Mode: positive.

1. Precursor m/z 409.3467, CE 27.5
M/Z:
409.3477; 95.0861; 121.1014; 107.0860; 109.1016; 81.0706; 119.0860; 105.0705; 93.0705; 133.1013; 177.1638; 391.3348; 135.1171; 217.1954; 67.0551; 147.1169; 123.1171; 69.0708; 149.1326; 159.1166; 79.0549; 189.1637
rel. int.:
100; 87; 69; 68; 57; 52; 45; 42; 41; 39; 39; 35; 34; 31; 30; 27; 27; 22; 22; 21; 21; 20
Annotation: Ion formula C29H45O+; adduct and structure open. Confidence 1.00.
Peak formulas, by exact mass: 67.0551 = C5H7+; 69.0708 = C5H9+; 79.0549 = C6H7+; 81.0706 = C6H9+; 93.0705 = C7H9+; 95.0861 = C7H11+; 105.0705 = C8H9+; 107.0860 = C8H11+; 109.1016 = C8H13+; 119.0860 = C9H11+; 121.1014 = C9H13+; 123.1171 = C9H15+; 133.1013 = C10H13+; 135.1171 = C10H15+; 147.1169 = C11H15+; 149.1326 = C11H17+; 159.1166 = C12H15+; 177.1638 = C13H21+; 189.1637 = C14H21+; 217.1954 = C16H25+; 409.3477 = precursor

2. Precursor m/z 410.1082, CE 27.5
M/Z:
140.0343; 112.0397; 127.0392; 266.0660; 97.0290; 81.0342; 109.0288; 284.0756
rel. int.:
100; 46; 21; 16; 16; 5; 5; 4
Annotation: The ion is best explained as C18H20NO10+.
Peak formulas, by exact mass: 81.0342 = C5H5O+; 97.0290 = C5H5O2+; 109.0288 = C6H5O2+; 127.0392 = C6H7O3+; 266.0660 = C12H12NO6+

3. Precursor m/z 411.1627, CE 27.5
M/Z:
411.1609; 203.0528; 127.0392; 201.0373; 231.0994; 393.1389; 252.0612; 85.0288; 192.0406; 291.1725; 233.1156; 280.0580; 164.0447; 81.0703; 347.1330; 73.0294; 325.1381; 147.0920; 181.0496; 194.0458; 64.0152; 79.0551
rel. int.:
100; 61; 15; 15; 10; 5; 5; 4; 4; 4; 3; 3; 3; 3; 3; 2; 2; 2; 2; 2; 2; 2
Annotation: C18H28NaO9+; most likely C18H28O9 as [M+Na]+. No structure assigned. Confidence 0.93.
Peak formulas, by exact mass: 81.0703 = C6H9+; 85.0288 = C4H5O2+; 127.0392 = C6H7O3+; 201.0373 = C6H10NaO6+; 203.0528 = C6H12NaO6+; 231.0994 = C12H16NaO3+; 233.1156 = C12H18NaO3+; 411.1609 = precursor

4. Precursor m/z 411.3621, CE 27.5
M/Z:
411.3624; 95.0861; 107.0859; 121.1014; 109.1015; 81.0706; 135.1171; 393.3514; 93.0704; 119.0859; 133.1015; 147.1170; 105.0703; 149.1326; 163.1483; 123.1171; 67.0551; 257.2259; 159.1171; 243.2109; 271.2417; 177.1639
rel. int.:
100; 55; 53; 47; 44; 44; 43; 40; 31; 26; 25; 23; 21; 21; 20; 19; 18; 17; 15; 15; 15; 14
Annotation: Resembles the [M+H-2H2O]+ spectrum of Protopanaxatriol (CC(C)=CCCC(C)(O)C1CCC2(C)C1C(O)CC1C3(C)CCC(O)C(C)(C)C3C(O)CC12C, m/z 441.3727); the precursor differs by -CH2O. That gives C29H47O+. Treat the relationship as a lead only.
Peak formulas, by exact mass: 67.0551 = C5H7+; 81.0706 = C6H9+; 93.0704 = C7H9+; 95.0861 = C7H11+; 105.0703 = C8H9+; 107.0859 = C8H11+; 109.1015 = C8H13+; 119.0859 = C9H11+; 121.1014 = C9H13+; 123.1171 = C9H15+; 133.1015 = C10H13+; 135.1171 = C10H15+; 147.1170 = C11H15+; 149.1326 = C11H17+; 159.1171 = C12H15+; 163.1483 = C12H19+; 177.1639 = C13H21+; 243.2109 = C18H27+; 257.2259 = C19H29+; 271.2417 = C20H31+; 393.3514 = C29H45+ loss of H2O; 411.3624 = precursor

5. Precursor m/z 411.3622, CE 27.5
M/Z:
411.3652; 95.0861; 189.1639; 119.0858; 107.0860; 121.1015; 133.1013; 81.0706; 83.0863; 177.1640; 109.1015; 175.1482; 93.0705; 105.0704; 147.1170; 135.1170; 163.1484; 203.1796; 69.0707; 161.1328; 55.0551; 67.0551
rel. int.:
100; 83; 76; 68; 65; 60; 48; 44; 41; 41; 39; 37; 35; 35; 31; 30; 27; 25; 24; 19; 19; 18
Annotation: Ion formula C29H47O+; adduct and structure open. Confidence 1.00.
Peak formulas, by exact mass: 55.0551 = C4H7+; 67.0551 = C5H7+; 69.0707 = C5H9+; 81.0706 = C6H9+; 83.0863 = C6H11+; 93.0705 = C7H9+; 95.0861 = C7H11+; 105.0704 = C8H9+; 107.0860 = C8H11+; 109.1015 = C8H13+; 119.0858 = C9H11+; 121.1015 = C9H13+; 133.1013 = C10H13+; 135.1170 = C10H15+; 147.1170 = C11H15+; 161.1328 = C12H17+; 163.1484 = C12H19+; 175.1482 = C13H19+; 177.1640 = C13H21+; 189.1639 = C14H21+; 203.1796 = C15H23+; 411.3652 = precursor

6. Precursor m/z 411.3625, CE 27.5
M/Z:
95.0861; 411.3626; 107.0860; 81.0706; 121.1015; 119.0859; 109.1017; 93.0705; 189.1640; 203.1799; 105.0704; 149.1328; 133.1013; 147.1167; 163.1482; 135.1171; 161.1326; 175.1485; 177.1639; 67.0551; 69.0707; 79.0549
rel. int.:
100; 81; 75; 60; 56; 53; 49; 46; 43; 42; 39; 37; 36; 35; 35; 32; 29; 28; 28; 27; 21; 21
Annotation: Ion formula C29H47O+; adduct and structure open. Confidence 1.00.
Peak formulas, by exact mass: 67.0551 = C5H7+; 69.0707 = C5H9+; 79.0549 = C6H7+; 81.0706 = C6H9+; 93.0705 = C7H9+; 95.0861 = C7H11+; 105.0704 = C8H9+; 107.0860 = C8H11+; 109.1017 = C8H13+; 119.0859 = C9H11+; 121.1015 = C9H13+; 133.1013 = C10H13+; 135.1171 = C10H15+; 147.1167 = C11H15+; 149.1328 = C11H17+; 161.1326 = C12H17+; 163.1482 = C12H19+; 175.1485 = C13H19+; 177.1639 = C13H21+; 189.1640 = C14H21+; 203.1799 = C15H23+; 411.3626 = precursor

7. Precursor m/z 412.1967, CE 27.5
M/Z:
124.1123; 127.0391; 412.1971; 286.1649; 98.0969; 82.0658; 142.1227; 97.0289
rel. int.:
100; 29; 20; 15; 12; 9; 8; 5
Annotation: Ion formula C20H30NO8+; adduct and structure open. Confidence 0.97.
Peak formulas, by exact mass: 82.0658 = C5H8N+; 97.0289 = C5H5O2+; 98.0969 = C6H12N+; 124.1123 = C8H14N+; 127.0391 = C6H7O3+; 142.1227 = C8H16NO+; 286.1649 = C14H24NO5+; 412.1971 = precursor

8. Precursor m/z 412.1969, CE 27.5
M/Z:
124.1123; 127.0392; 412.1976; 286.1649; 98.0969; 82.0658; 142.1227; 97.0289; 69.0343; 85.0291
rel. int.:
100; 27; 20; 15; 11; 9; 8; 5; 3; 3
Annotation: Ion formula C20H30NO8+; adduct and structure open. Confidence 0.97.
Peak formulas, by exact mass: 82.0658 = C5H8N+; 97.0289 = C5H5O2+; 98.0969 = C6H12N+; 124.1123 = C8H14N+; 127.0392 = C6H7O3+; 142.1227 = C8H16NO+; 286.1649 = C14H24NO5+; 412.1976 = precursor

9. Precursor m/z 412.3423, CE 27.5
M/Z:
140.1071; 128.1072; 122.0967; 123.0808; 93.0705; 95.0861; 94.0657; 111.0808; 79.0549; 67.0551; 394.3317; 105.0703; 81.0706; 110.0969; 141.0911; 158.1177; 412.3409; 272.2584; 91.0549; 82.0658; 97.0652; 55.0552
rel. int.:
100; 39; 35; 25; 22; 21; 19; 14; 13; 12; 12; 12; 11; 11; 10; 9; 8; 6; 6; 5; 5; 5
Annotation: Ion formula C24H46NO4+; adduct and structure open. Confidence 0.93.
Peak formulas, by exact mass: 55.0552 = C4H7+; 67.0551 = C5H7+; 79.0549 = C6H7+; 81.0706 = C6H9+; 82.0658 = C5H8N+; 91.0549 = C7H7+; 93.0705 = C7H9+; 94.0657 = C6H8N+; 95.0861 = C7H11+; 97.0652 = C6H9O+; 105.0703 = C8H9+; 110.0969 = C7H12N+; 111.0808 = C7H11O+; 122.0967 = C8H12N+; 123.0808 = C8H11O+; 128.1072 = C7H14NO+; 140.1071 = C8H14NO+; 141.0911 = C8H13O2+; 158.1177 = C8H16NO2+; 272.2584 = C16H34NO2+; 394.3317 = C24H44NO3+ loss of H2O; 412.3409 = precursor

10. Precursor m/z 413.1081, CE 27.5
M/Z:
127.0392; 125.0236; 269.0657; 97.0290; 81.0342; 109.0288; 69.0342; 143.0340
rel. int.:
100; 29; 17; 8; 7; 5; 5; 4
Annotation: Ion formula probably C18H21O11+. Confidence 0.87.
Peak formulas, by exact mass: 69.0342 = C4H5O+; 81.0342 = C5H5O+; 97.0290 = C5H5O2+; 109.0288 = C6H5O2+; 125.0236 = C6H5O3+; 127.0392 = C6H7O3+; 269.0657 = C12H13O7+

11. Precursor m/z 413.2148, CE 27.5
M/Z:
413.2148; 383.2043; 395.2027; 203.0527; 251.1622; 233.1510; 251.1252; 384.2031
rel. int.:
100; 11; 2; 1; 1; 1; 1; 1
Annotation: C19H34NaO8+; most likely C19H34O8 as [M+Na]+. No structure assigned. Confidence 0.97.
Peak formulas, by exact mass: 203.0527 = C6H12NaO6+; 233.1510 = C13H22NaO2+; 251.1252 = C12H20NaO4+; 251.1622 = C13H24NaO3+; 383.2043 = C18H32NaO7+ loss of CH2O; 413.2148 = precursor

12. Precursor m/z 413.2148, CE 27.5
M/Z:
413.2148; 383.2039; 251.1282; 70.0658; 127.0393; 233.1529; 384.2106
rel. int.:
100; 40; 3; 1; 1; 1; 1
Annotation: C19H34NaO8+; most likely C19H34O8 as [M+Na]+. No structure assigned. Confidence 0.94.
Peak formulas, by exact mass: 383.2039 = C18H32NaO7+ loss of CH2O; 413.2148 = precursor

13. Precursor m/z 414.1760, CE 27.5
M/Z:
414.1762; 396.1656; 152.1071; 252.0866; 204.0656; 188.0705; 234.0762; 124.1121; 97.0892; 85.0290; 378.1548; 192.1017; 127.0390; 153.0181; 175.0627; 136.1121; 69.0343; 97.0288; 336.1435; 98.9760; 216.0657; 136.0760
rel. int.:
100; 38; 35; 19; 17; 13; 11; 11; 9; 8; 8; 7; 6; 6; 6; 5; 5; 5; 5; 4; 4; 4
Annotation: C19H28NO9+; most likely C19H27NO9 as [M+H]+. No structure assigned. Confidence 0.76.
Peak formulas, by exact mass: 69.0343 = C4H5O+; 85.0290 = C4H5O2+; 97.0288 = C5H5O2+; 124.1121 = C8H14N+; 127.0390 = C6H7O3+; 136.0760 = C8H10NO+; 136.1121 = C9H14N+; 152.1071 = C9H14NO+; 153.0181 = C7H5O4+; 175.0627 = C10H9NO2+•; 188.0705 = C11H10NO2+; 192.1017 = C11H14NO2+; 204.0656 = C11H10NO3+; 216.0657 = C12H10NO3+; 234.0762 = C12H12NO4+; 252.0866 = C12H14NO5+; 378.1548 = C19H24NO7+ loss of 2 H2O; 396.1656 = C19H26NO8+ loss of H2O; 414.1762 = precursor

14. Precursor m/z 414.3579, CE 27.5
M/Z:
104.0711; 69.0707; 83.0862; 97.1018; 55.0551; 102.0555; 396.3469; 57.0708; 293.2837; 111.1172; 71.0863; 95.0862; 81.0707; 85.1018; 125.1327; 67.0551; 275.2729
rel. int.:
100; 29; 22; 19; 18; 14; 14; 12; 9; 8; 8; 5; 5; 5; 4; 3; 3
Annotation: Ion formula C24H48NO4+; adduct and structure open. Confidence 1.00.
Peak formulas, by exact mass: 55.0551 = C4H7+; 57.0708 = C4H9+; 69.0707 = C5H9+; 71.0863 = C5H11+; 81.0707 = C6H9+; 83.0862 = C6H11+; 85.1018 = C6H13+; 95.0862 = C7H11+; 97.1018 = C7H13+; 102.0555 = C4H8NO2+; 104.0711 = C4H10NO2+; 111.1172 = C8H15+; 293.2837 = C20H37O+; 396.3469 = C24H46NO3+ loss of H2O

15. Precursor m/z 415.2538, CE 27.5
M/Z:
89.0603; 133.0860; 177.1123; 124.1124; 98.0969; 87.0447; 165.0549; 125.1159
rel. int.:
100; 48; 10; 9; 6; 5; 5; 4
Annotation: C18H38O10, seen as [M+H]+; assigned to Nonaethylene glycol, OCCOCCOCCOCCOCCOCCOCCOCCOCCO. Confidence 0.90.
Peak formulas, by exact mass: 87.0447 = C4H7O2+; 89.0603 = C4H9O2+; 133.0860 = C6H13O3+; 165.0549 = C9H9O3+; 177.1123 = C8H17O4+
Structure candidates for C18H38O10 [M+H]+, most likely first: Nonaethylene glycol, OCCOCCOCCOCCOCCOCCOCCOCCOCCO, p=0.90; not listed, p=0.10

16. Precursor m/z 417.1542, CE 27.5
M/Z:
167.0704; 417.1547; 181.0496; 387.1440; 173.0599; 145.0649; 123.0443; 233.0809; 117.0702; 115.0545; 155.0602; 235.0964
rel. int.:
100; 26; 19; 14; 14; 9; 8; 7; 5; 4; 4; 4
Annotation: Ion formula C22H25O8+; adduct and structure open. Confidence 0.99.
Peak formulas, by exact mass: 117.0702 = C9H9+; 123.0443 = C7H7O2+; 145.0649 = C10H9O+; 167.0704 = C9H11O3+; 173.0599 = C11H9O2+; 181.0496 = C9H9O4+; 233.0809 = C13H13O4+; 387.1440 = C21H23O7+ loss of CH2O; 417.1547 = precursor
Structure candidates for C22H26O9 [M+H-H2O]+, most likely first: Ciwujiatone, COc1cc(C(=O)C2COC(c3cc(OC)c(O)c(OC)c3)C2CO)cc(OC)c1O, p=0.34; not listed, p=0.66

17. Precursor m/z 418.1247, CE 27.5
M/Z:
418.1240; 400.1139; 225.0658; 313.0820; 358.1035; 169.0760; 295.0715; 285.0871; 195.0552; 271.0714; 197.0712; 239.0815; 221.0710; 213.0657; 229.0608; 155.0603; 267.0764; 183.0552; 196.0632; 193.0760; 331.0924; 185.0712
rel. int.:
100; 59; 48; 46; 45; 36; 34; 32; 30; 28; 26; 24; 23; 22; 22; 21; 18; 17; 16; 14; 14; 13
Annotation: C19H20N3O8+; most likely C19H19N3O8 as [M+H]+. No structure assigned. Likely class: Harmala alkaloids. Confidence 0.97.
Peak formulas, by exact mass: 155.0603 = C10H7N2+; 169.0760 = C11H9N2+; 183.0552 = C11H7N2O+; 185.0712 = C11H9N2O+; 193.0760 = C13H9N2+; 195.0552 = C12H7N2O+; 196.0632 = C12H8N2O+•; 197.0712 = C12H9N2O+; 213.0657 = C12H9N2O2+; 221.0710 = C14H9N2O+; 225.0658 = C13H9N2O2+; 229.0608 = C12H9N2O3+; 239.0815 = C14H11N2O2+; 267.0764 = C15H11N2O3+; 271.0714 = C14H11N2O4+; 285.0871 = C15H13N2O4+; 295.0715 = C16H11N2O4+; 313.0820 = C16H13N2O5+; 331.0924 = C16H15N2O6+ loss of C3H5NO2; 358.1035 = C17H16N3O6+ loss of C2H4O2; 400.1139 = C19H18N3O7+ loss of H2O; 418.1240 = precursor

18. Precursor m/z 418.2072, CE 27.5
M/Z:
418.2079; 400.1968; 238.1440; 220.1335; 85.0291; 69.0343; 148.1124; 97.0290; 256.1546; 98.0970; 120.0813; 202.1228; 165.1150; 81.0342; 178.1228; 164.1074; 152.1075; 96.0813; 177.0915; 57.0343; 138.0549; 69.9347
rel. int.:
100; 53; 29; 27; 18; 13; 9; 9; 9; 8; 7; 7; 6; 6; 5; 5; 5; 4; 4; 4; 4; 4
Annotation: Ion formula C19H32NO9+; adduct and structure open. Confidence 0.96.
Peak formulas, by exact mass: 57.0343 = C3H5O+; 69.0343 = C4H5O+; 81.0342 = C5H5O+; 85.0291 = C4H5O2+; 96.0813 = C6H10N+; 97.0290 = C5H5O2+; 98.0970 = C6H12N+; 120.0813 = C8H10N+; 138.0549 = C7H8NO2+; 148.1124 = C10H14N+; 152.1075 = C9H14NO+; 164.1074 = C10H14NO+; 165.1150 = C10H15NO+•; 177.0915 = C11H13O2+; 178.1228 = C11H16NO+; 202.1228 = C13H16NO+; 220.1335 = C13H18NO2+; 238.1440 = C13H20NO3+; 256.1546 = C13H22NO4+; 400.1968 = C19H30NO8+ loss of H2O; 418.2079 = precursor

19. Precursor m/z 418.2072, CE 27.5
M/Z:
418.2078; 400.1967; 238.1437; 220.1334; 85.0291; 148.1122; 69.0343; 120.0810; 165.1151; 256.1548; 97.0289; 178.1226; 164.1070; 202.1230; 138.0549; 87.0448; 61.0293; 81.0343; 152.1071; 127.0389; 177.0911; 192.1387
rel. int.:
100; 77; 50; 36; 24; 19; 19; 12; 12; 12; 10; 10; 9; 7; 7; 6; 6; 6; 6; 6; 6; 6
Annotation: Ion formula C19H32NO9+; adduct and structure open. Confidence 0.96.
Peak formulas, by exact mass: 61.0293 = C2H5O2+; 69.0343 = C4H5O+; 81.0343 = C5H5O+; 85.0291 = C4H5O2+; 87.0448 = C4H7O2+; 97.0289 = C5H5O2+; 120.0810 = C8H10N+; 127.0389 = C6H7O3+; 138.0549 = C7H8NO2+; 148.1122 = C10H14N+; 152.1071 = C9H14NO+; 164.1070 = C10H14NO+; 165.1151 = C10H15NO+•; 177.0911 = C11H13O2+; 178.1226 = C11H16NO+; 192.1387 = C12H18NO+; 202.1230 = C13H16NO+; 220.1334 = C13H18NO2+; 238.1437 = C13H20NO3+; 256.1548 = C13H22NO4+; 400.1967 = C19H30NO8+ loss of H2O; 418.2078 = precursor

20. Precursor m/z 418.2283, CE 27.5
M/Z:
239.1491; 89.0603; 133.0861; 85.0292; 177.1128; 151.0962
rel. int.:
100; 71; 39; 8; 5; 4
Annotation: C16H36NO11+; most likely C16H32O11 as [M+NH4]+. No structure assigned. Confidence 1.00.
Peak formulas, by exact mass: 85.0292 = C4H5O2+; 89.0603 = C4H9O2+; 133.0861 = C6H13O3+; 177.1128 = C8H17O4+; 239.1491 = C10H23O6+
Structure candidates for C16H32O11 [M+NH4]+, most likely first: OCCOCCOCCOCCOCCOC1OC(CO)C(O)C(O)C1O (in silico), p=0.20; not listed, p=0.80

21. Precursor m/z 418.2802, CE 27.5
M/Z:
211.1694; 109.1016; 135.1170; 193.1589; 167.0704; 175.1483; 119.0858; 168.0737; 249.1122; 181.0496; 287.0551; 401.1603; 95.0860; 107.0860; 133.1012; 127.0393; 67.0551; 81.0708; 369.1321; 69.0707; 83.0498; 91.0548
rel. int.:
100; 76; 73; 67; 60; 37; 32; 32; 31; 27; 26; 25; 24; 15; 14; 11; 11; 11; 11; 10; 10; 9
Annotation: C21H40NO7+; most likely C21H36O7 as [M+NH4]+. No structure assigned. Confidence 0.96.
Peak formulas, by exact mass: 67.0551 = C5H7+; 69.0707 = C5H9+; 81.0708 = C6H9+; 83.0498 = C5H7O+; 91.0548 = C7H7+; 95.0860 = C7H11+; 107.0860 = C8H11+; 109.1016 = C8H13+; 119.0858 = C9H11+; 127.0393 = C6H7O3+; 133.1012 = C10H13+; 135.1170 = C10H15+; 167.0704 = C9H11O3+; 175.1483 = C13H19+; 181.0496 = C9H9O4+; 193.1589 = C13H21O+; 211.1694 = C13H23O2+

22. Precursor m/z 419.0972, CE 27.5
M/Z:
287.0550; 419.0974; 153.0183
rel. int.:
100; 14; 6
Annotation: Ion formula C20H19O10+; adduct and structure open. Confidence 1.00.
Peak formulas, by exact mass: 153.0183 = C7H5O4+; 287.0550 = C15H11O6+; 419.0974 = precursor

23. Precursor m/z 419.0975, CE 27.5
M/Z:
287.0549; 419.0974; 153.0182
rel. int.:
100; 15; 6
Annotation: Ion formula C20H19O10+; adduct and structure open. Confidence 1.00.
Peak formulas, by exact mass: 153.0182 = C7H5O4+; 287.0549 = C15H11O6+; 419.0974 = precursor

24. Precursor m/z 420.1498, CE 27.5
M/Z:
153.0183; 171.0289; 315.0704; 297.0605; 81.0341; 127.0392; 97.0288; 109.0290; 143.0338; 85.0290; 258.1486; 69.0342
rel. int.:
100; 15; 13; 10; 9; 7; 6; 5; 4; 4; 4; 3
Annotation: C17H26NO11+; most likely C17H22O11 as [M+NH4]+. No structure assigned. Confidence 0.94.
Peak formulas, by exact mass: 81.0341 = C5H5O+; 85.0290 = C4H5O2+; 97.0288 = C5H5O2+; 109.0290 = C6H5O2+; 127.0392 = C6H7O3+; 143.0338 = C6H7O4+; 153.0183 = C7H5O4+; 171.0289 = C7H7O5+
Structure candidates for C17H22O11 [M+NH4]+, most likely first: CC(C)C(=O)OC1OC(COC(=O)c2cc(O)c(O)c(O)c2)C(O)C(O)C1O (in silico), p=0.11; not listed, p=0.89

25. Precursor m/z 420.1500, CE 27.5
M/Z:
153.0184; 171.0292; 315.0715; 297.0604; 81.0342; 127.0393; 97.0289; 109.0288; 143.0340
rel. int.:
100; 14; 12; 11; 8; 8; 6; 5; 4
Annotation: C17H26NO11+; most likely C17H22O11 as [M+NH4]+. No structure assigned. Confidence 0.95.
Peak formulas, by exact mass: 81.0342 = C5H5O+; 97.0289 = C5H5O2+; 109.0288 = C6H5O2+; 127.0393 = C6H7O3+; 153.0184 = C7H5O4+; 171.0292 = C7H7O5+; 315.0715 = C13H15O9+
Structure candidates for C17H22O11 [M+NH4]+, most likely first: CC(C)C(=O)OC1OC(COC(=O)c2cc(O)c(O)c(O)c2)C(O)C(O)C1O (in silico), p=0.11; not listed, p=0.89

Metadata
Study organism: Punica granatum
Acquired on: Q Exactive
Title: Reference metabolome of Punica granatum, several tissues, redundant spectra removed
